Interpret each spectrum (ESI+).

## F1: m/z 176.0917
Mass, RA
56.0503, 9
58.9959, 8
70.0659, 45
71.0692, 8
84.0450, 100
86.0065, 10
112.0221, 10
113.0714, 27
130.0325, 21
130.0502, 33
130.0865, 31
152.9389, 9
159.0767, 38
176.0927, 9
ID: Ion C7H14NO4+, likely [M+H]+ of C7H13NO4; structure open. Likely class: Carboxylic acids and derivatives. It comes off at 29 s.
Peak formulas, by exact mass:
m/z 56.0503 C3H6N+
m/z 70.0659 C4H8N+
m/z 84.0450 C4H6NO+ (loss of C3H8O3)
m/z 130.0502 C5H8NO3+ (loss of C2H6O)
m/z 130.0865 C6H12NO2+ (loss of CH2O2)
m/z 176.0927 precursor
Structure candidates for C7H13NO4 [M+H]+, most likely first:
Poly(gamma-ethyl L-glutamate), CCOC(=O)CCC(N)C(=O)O, p=0.47
other, p=0.53

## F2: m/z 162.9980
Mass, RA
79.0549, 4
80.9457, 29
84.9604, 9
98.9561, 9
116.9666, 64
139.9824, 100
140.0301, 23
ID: Not annotated. It comes off at 65 s.

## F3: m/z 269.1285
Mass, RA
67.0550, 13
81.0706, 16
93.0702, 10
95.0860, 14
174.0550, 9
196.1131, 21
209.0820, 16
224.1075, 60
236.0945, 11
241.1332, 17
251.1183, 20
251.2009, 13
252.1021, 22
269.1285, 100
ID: Ion C16H17N2O2+; neutral C16H16N2O2, RDBE 10; structure open. It comes off at 137 s.
Peak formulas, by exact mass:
m/z 67.0550 C5H7+
m/z 81.0706 C6H9+
m/z 93.0702 C7H9+
m/z 95.0860 C7H11+
m/z 174.0550 C10H8NO2+ (loss of C6H9N)
m/z 196.1131 C14H14N+ (loss of C2H3NO2)
m/z 224.1075 C15H14NO+ (loss of CH3NO)
m/z 236.0945 C15H12N2O+•
m/z 251.1183 C16H15N2O+ (loss of H2O)
m/z 252.1021 C16H14NO2+ (loss of NH3)
m/z 269.1285 precursor

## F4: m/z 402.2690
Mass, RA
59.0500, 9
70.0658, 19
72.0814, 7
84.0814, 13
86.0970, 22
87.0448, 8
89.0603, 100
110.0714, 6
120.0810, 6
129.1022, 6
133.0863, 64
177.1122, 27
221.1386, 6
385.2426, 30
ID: Composition C17H40NO9+; not identified further. Likely class: Organooxygen compounds. It comes off at 137 s.
Peak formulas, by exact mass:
m/z 59.0500 C3H7O+
m/z 87.0448 C4H7O2+
m/z 89.0603 C4H9O2+
m/z 133.0863 C6H13O3+
m/z 177.1122 C8H17O4+
m/z 221.1386 C10H21O5+

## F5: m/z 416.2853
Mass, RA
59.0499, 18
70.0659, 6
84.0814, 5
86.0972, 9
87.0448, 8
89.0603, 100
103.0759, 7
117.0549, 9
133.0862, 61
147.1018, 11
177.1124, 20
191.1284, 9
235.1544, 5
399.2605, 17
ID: Ion C18H42NO9+, likely [M+NH4]+ of C18H38O9; structure open. It comes off at 140 s.
Peak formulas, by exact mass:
m/z 59.0499 C3H7O+
m/z 87.0448 C4H7O2+
m/z 89.0603 C4H9O2+
m/z 103.0759 C5H11O2+
m/z 117.0549 C5H9O3+
m/z 133.0862 C6H13O3+
m/z 147.1018 C7H15O3+
m/z 177.1124 C8H17O4+
m/z 191.1284 C9H19O4+
m/z 399.2605 C18H39O9+ (loss of NH3)
Structure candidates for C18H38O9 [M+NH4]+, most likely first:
CC(O)COC(C)COCCOCCOCCOCCOCCOCCO (in silico), p=0.13
COCCOCCOCCOCCOCCOCCOCCOCCCO, p=0.05
COCCOCCOCCOCCOCCOCCOCCOCCOC, p=0.05
CC(CO)OCC(C)OCCOCCOCCOCCOCCOCCO (in silico), p=0.03
other, p=0.74

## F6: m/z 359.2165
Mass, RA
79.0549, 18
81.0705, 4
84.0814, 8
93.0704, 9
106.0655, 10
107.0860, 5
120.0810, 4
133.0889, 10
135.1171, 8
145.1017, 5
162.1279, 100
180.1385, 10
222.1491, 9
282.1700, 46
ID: Ion C17H31N2O6+, likely [M+NH4]+ of C17H27NO6; structure open. It comes off at 167 s.
Peak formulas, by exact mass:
m/z 79.0549 C6H7+
m/z 81.0705 C6H9+
m/z 84.0814 C5H10N+
m/z 93.0704 C7H9+
m/z 106.0655 C7H8N+
m/z 107.0860 C8H11+
m/z 120.0810 C8H10N+
m/z 135.1171 C10H15+
m/z 145.1017 C11H13+
m/z 162.1279 C11H16N+
m/z 180.1385 C11H18NO+
m/z 222.1491 C13H20NO2+
m/z 282.1700 C15H24NO4+ (loss of C2H7NO2)

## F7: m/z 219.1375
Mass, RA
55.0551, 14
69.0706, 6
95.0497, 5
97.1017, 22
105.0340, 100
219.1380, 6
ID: Composition C14H19O2+; not identified further. It comes off at 172 s.
Peak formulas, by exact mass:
m/z 55.0551 C4H7+
m/z 69.0706 C5H9+
m/z 95.0497 C6H7O+
m/z 97.1017 C7H13+
m/z 105.0340 C7H5O+
m/z 219.1380 precursor

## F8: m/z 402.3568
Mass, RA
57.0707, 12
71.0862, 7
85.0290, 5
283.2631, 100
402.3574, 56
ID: Composition C23H48NO4+; not identified further. It comes off at 177 s.
Peak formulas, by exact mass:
m/z 57.0707 C4H9+
m/z 71.0862 C5H11+
m/z 85.0290 C4H5O2+
m/z 283.2631 C18H35O2+
m/z 402.3574 precursor

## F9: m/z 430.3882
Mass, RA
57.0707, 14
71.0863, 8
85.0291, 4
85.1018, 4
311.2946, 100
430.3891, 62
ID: Composition C25H52NO4+; not identified further. Likely class: Fatty Acyls. It comes off at 183 s.
Peak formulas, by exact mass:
m/z 57.0707 C4H9+
m/z 71.0863 C5H11+
m/z 85.0291 C4H5O2+
m/z 85.1018 C6H13+
m/z 311.2946 C20H39O2+
m/z 430.3891 precursor

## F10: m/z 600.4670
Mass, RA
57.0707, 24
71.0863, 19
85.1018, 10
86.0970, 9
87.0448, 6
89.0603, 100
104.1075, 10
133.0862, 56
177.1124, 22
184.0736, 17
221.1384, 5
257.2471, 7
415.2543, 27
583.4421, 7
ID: Composition C30H66NO10+; not identified further. It comes off at 186 s.
Peak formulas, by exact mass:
m/z 57.0707 C4H9+
m/z 71.0863 C5H11+
m/z 85.1018 C6H13+
m/z 87.0448 C4H7O2+
m/z 89.0603 C4H9O2+
m/z 133.0862 C6H13O3+
m/z 177.1124 C8H17O4+
m/z 184.0736 C9H12O4+•
m/z 221.1384 C10H21O5+
m/z 415.2543 C18H39O10+
m/z 583.4421 C30H63O10+ (loss of NH3)

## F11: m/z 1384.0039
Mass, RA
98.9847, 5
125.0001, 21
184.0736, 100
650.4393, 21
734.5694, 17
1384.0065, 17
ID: Unassigned. It comes off at 188 s.

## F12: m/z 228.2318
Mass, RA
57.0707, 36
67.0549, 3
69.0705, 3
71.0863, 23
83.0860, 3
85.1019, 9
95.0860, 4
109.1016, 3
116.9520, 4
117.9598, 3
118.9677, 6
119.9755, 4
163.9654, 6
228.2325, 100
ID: Composition C14H30NO+; not identified further. It comes off at 188 s.
Peak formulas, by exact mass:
m/z 57.0707 C4H9+
m/z 67.0549 C5H7+
m/z 69.0705 C5H9+
m/z 71.0863 C5H11+
m/z 83.0860 C6H11+
m/z 85.1019 C6H13+
m/z 95.0860 C7H11+
m/z 109.1016 C8H13+
m/z 228.2325 precursor

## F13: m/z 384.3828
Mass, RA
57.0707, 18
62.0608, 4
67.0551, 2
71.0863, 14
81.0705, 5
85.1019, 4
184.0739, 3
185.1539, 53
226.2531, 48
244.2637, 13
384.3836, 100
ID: Ion C24H50NO2+, likely [M+H]+ of C24H49NO2; structure open. It comes off at 188 s.
Peak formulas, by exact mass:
m/z 57.0707 C4H9+
m/z 62.0608 C2H8NO+
m/z 67.0551 C5H7+
m/z 71.0863 C5H11+
m/z 81.0705 C6H9+
m/z 85.1019 C6H13+
m/z 185.1539 C11H21O2+
m/z 226.2531 C15H32N+
m/z 244.2637 C15H34NO+
m/z 384.3836 precursor
Structure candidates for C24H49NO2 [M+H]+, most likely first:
CCCCCCCCCCCCCNCCOC(=O)CCCCCCCC (in silico), p=0.13
other, p=0.87

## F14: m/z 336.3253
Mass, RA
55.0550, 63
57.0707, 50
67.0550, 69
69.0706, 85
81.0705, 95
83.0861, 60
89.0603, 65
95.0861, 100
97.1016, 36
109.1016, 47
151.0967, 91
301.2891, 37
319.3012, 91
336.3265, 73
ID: Tentative composition C22H42NO+. It comes off at 189 s.
Peak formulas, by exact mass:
m/z 55.0550 C4H7+
m/z 57.0707 C4H9+
m/z 67.0550 C5H7+
m/z 69.0706 C5H9+
m/z 81.0705 C6H9+
m/z 83.0861 C6H11+
m/z 95.0861 C7H11+
m/z 97.1016 C7H13+
m/z 109.1016 C8H13+
m/z 301.2891 C22H37+ (loss of H2O + NH3)
m/z 319.3012 C22H39O+ (loss of NH3)
m/z 336.3265 precursor

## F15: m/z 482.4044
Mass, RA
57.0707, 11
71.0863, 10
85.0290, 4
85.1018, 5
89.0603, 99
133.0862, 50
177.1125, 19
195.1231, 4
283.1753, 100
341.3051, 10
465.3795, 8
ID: Ion C25H56NO7+, likely [M+NH4]+ of C25H52O7; structure open. It comes off at 191 s.
Peak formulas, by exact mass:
m/z 57.0707 C4H9+
m/z 71.0863 C5H11+
m/z 85.0290 C4H5O2+
m/z 85.1018 C6H13+
m/z 195.1231 C8H19O5+
m/z 283.1753 C12H27O7+
m/z 465.3795 C25H53O7+ (loss of NH3)
Structure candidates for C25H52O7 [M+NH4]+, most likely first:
CCCCCCCCCCCCCOCCOCCOCCOCCOCCOCCO, p=0.28
CCCCCCCCCCCC(C)OCCOCCOCCOCCOCCOCCO (in silico), p=0.06
other, p=0.66

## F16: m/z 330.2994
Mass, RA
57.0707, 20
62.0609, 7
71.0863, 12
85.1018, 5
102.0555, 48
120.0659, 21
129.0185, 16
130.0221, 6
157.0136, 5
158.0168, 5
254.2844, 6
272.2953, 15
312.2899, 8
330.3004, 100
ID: Composition C19H40NO3+; not identified further. It comes off at 192 s.
Peak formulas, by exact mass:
m/z 57.0707 C4H9+
m/z 62.0609 C2H8NO+
m/z 71.0863 C5H11+
m/z 85.1018 C6H13+
m/z 102.0555 C4H8NO2+
m/z 120.0659 C4H10NO3+
m/z 254.2844 C17H36N+ (loss of C2H4O3)
m/z 272.2953 C17H38NO+ (loss of C2H2O2)
m/z 312.2899 C19H38NO2+ (loss of H2O)
m/z 330.3004 precursor

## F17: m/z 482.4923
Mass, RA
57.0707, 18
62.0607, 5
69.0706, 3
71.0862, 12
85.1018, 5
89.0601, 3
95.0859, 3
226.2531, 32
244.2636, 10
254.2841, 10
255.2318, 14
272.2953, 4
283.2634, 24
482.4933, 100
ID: Composition C31H64NO2+; not identified further. It comes off at 222 s.
Peak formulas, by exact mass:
m/z 57.0707 C4H9+
m/z 62.0607 C2H8NO+
m/z 69.0706 C5H9+
m/z 71.0862 C5H11+
m/z 85.1018 C6H13+
m/z 95.0859 C7H11+
m/z 226.2531 C15H32N+
m/z 244.2636 C15H34NO+
m/z 254.2841 C17H36N+
m/z 255.2318 C16H31O2+
m/z 272.2953 C17H38NO+
m/z 283.2634 C18H35O2+
m/z 482.4933 precursor

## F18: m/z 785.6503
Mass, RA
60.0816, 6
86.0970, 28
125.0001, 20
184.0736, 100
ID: Level 3: SM 40:2;O2 | C45H89N2O6P | [M+H]+. It comes off at 223 s.
Peak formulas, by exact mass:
m/z 60.0816 C3H10N+
m/z 86.0970 C5H12N+
m/z 125.0001 C2H6O4P+
m/z 184.0736 C5H15NO4P+

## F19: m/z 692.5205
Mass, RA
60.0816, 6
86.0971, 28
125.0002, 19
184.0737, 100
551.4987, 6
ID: Composition C37H75NO8P+; not identified further. Likely class: Glycerophospholipids. It comes off at 225 s.
Peak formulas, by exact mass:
m/z 60.0816 C3H10N+
m/z 86.0971 C5H12N+
m/z 125.0002 C2H6O4P+
m/z 184.0737 C5H15NO4P+

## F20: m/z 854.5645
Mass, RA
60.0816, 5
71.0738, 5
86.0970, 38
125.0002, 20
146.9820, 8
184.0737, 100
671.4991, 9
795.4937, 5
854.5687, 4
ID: Composition C48H82NNaO8P+; not identified further. Likely class: Glycerophospholipids. This ion alone may not settle the call. It comes off at 228 s.
Peak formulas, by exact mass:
m/z 60.0816 C3H10N+
m/z 86.0970 C5H12N+
m/z 146.9820 C2H5NaO4P+
m/z 795.4937 C45H73NaO8P+ (loss of C3H9N)
m/z 854.5687 precursor

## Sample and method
Sample origin: Mus musculus
Acquired on: Q Exactive Plus
Extract: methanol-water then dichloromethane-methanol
Health: influenza
Latitude and longitude as deposited: 35.19 N, 97.44 W
Method: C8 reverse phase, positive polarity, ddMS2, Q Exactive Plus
Material: lung tissue
Treatment: influenza A virus infection
Project: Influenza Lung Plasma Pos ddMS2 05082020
